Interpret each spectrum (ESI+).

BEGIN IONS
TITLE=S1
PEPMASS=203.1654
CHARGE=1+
67.055 20 C5H7+
69.070 9 C5H9+
79.055 19 C6H7+
81.070 17 C6H9+
91.055 30 C7H7+
92.058 5
93.070 23 C7H9+
95.085 22 C7H11+
105.070 100 C8H9+ loss of C3H14O3
106.074 8
107.085 16 C8H11+ loss of C3H12O3
109.102 16 C8H13+ loss of C3H10O3
117.069 7
119.085 49 C9H11+ loss of C2H12O3
120.088 8
121.100 11 C9H13+ loss of C2H10O3
131.083 9
133.102 39 C10H13+ loss of CH10O3
134.103 6
145.103 10
147.117 54
148.119 6
159.117 7
160.123 5
161.131 12
END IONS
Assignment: Composition C11H23O3+; not identified further. (p = 0.97). RT 957 s.

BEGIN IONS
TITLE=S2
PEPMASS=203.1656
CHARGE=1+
67.053 22 C5H7+
69.071 12 C5H9+
77.037 6 C6H5+
79.054 17 C6H7+
81.070 28 C6H9+
83.087 5 C6H11+
91.053 58 C7H7+
93.070 24 C7H9+
95.086 31 C7H11+
105.070 100 C8H9+ loss of C3H14O3
106.073 15
107.086 20 C8H11+ loss of C3H12O3
109.101 18 C8H13+ loss of C3H10O3
117.067 6
118.074 4
119.086 53 C9H11+ loss of C2H12O3
120.090 7
121.102 11 C9H13+ loss of C2H10O3
131.084 11
133.100 42 C10H13+ loss of CH10O3
134.105 5
135.117 5 C10H15+ loss of CH8O3
145.101 9
147.116 63
148.118 11
159.115 8
160.122 7
161.132 18
END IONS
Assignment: Composition C11H23O3+; not identified further. (p = 0.97). RT 956 s.

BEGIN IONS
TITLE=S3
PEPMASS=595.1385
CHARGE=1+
85.029 10 C4H5O2+
129.055 11 C6H9O3+
145.046 5
163.038 5 C9H7O3+
287.053 100 C15H11O6+
288.056 14
359.115 4
449.117 7 C25H21O8+
END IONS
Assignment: Composition C30H27O13+; not identified further. Likely class: Flavonoids. (p = 0.99). RT 373 s.
Candidates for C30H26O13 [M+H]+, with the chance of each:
Tiliroside, O=C(C=Cc1ccc(O)cc1)OCC1OC(Oc2c(-c3ccc(O)cc3)oc3cc(O)cc(O)c3c2=O)C(O)C(O)C1O: 0.10
buddlenoid A, O=C(C=Cc1ccc(O)cc1)OCC1OC(Oc2cc(O)c3c(=O)c(O)c(-c4ccc(O)cc4)oc3c2)C(O)C(O)C1O: 0.05
O=C(C=Cc1ccc(O)cc1)OCC1OC(Oc2cc3c(O)cc(=O)cc-3oc2-c2ccc(O)c(O)c2)C(O)C(O)C1O: 0.04
7-O-(4-Hydroxycinnamoyl) astragalin, O=C(C=Cc1ccc(O)cc1)Oc1cc(O)c2c(=O)c(OC3OC(CO)C(O)C(O)C3O)c(-c3ccc(O)cc3)oc2c1: 0.03
none of these: 0.78

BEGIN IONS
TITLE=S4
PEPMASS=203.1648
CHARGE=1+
67.054 19 C5H7+
69.070 5 C5H9+
77.037 6 C6H5+
79.053 18 C6H7+
81.070 19 C6H9+
91.054 45 C7H7+
93.070 24 C7H9+
95.084 27 C7H11+
105.070 100 C8H9+ loss of C3H14O3
106.072 7
107.086 13 C8H11+ loss of C3H12O3
109.101 16 C8H13+ loss of C3H10O3
117.070 7
119.085 44 C9H11+ loss of C2H12O3
121.100 11 C9H13+ loss of C2H10O3
131.086 10
133.102 33 C10H13+ loss of CH10O3
145.101 10
147.116 55
148.120 5
159.118 5
161.129 12
175.149 5
END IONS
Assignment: Composition C11H23O3+; not identified further. (p = 0.97). RT 960 s.

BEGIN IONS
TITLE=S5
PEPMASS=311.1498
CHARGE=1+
79.052 19 C6H7+
81.067 12
91.053 14 C7H7+
93.070 25 C7H9+
105.072 22 C8H9+
107.085 31 C8H11+
109.064 21 C7H9O+
117.071 26 C9H9+
119.083 22
121.065 100 C8H9O+
122.078 12
131.085 17 C10H11+
133.064 15 C9H9O+
133.102 12 C10H13+
135.081 21 C9H11O+
145.101 31 C11H13+
147.081 19 C10H11O+
149.055 12
149.098 12
157.100 16 C12H13+
161.092 12
173.056 14
173.097 39 C12H13O+
175.113 15 C12H15O+
183.079 13 C13H11O+
184.092 37
185.098 58 C13H13O+
191.110 15
197.093 14
201.093 14 C13H13O2+
211.111 26 C15H15O+
215.102 12
265.159 23
283.166 13
293.154 66
294.158 13
END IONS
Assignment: Composition C16H23O6+; not identified further. (p = 0.91). RT 804 s.

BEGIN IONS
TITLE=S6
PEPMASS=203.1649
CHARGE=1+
67.054 30 C5H7+
69.069 15 C5H9+
77.057 5
79.054 22 C6H7+
81.075 11
91.055 39 C7H7+
92.072 6
93.068 21 C7H9+
95.085 20 C7H11+
105.069 100 C8H9+ loss of C3H14O3
106.072 5
107.084 13 C8H11+ loss of C3H12O3
109.100 22 C8H13+ loss of C3H10O3
109.141 4
117.070 5
119.084 58 C9H11+ loss of C2H12O3
120.085 6
121.102 15 C9H13+ loss of C2H10O3
131.081 17
133.101 28 C10H13+ loss of CH10O3
134.100 8
135.118 6 C10H15+ loss of CH8O3
145.101 9
147.120 56
148.120 15
159.119 8
160.122 12
161.129 19
END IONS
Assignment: Composition C11H23O3+; not identified further. (p = 0.97). RT 954 s.

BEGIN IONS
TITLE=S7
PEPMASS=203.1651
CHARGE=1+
67.054 16 C5H7+
69.070 12 C5H9+
77.037 7 C6H5+
79.055 24 C6H7+
81.070 29 C6H9+
91.054 48 C7H7+
93.071 24 C7H9+
95.086 36 C7H11+
96.091 5
105.069 100 C8H9+ loss of C3H14O3
106.073 10
107.086 16 C8H11+ loss of C3H12O3
108.091 4
109.101 23 C8H13+ loss of C3H10O3
117.068 6
119.086 56 C9H11+ loss of C2H12O3
120.088 6
121.101 18 C9H13+ loss of C2H10O3
123.116 5 C9H15+ loss of C2H8O3
131.085 9
133.101 38 C10H13+ loss of CH10O3
134.104 6
145.100 15
147.117 66
148.121 8
159.116 8
160.124 9
161.130 15
175.145 5
END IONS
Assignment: Composition C11H23O3+; not identified further. (p = 0.97). RT 959 s.

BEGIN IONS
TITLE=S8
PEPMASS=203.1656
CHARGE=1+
67.055 14 C5H7+
69.070 9 C5H9+
77.038 5 C6H5+
79.053 17 C6H7+
81.069 26 C6H9+
83.084 4 C6H11+
91.055 44 C7H7+
92.057 4
93.069 19 C7H9+
95.085 31 C7H11+
103.053 5
105.069 100 C8H9+ loss of C3H14O3
106.075 10
107.085 17 C8H11+ loss of C3H12O3
109.100 26 C8H13+ loss of C3H10O3
117.069 6
119.085 53 C9H11+ loss of C2H12O3
120.091 6
121.100 16 C9H13+ loss of C2H10O3
131.086 9
133.101 43 C10H13+ loss of CH10O3
134.105 7
135.118 4 C10H15+ loss of CH8O3
145.102 9
147.116 64
148.119 7
159.116 6
160.125 7
161.133 17
175.149 6
END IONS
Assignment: Composition C11H23O3+; not identified further. (p = 0.97). RT 956 s.

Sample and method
Species: Eremophila exilifolia
Instrument: micrOTOF-Q II
Preparation in this study: Leaf material extracted (weight normalised), 50% acetonitrile extract, LC-MS/MS on micrOTOF-Q II, used for feature-based molecular networking.
Material: leaf extract
Phylogenetic clade: h
Setting: eremean
Title: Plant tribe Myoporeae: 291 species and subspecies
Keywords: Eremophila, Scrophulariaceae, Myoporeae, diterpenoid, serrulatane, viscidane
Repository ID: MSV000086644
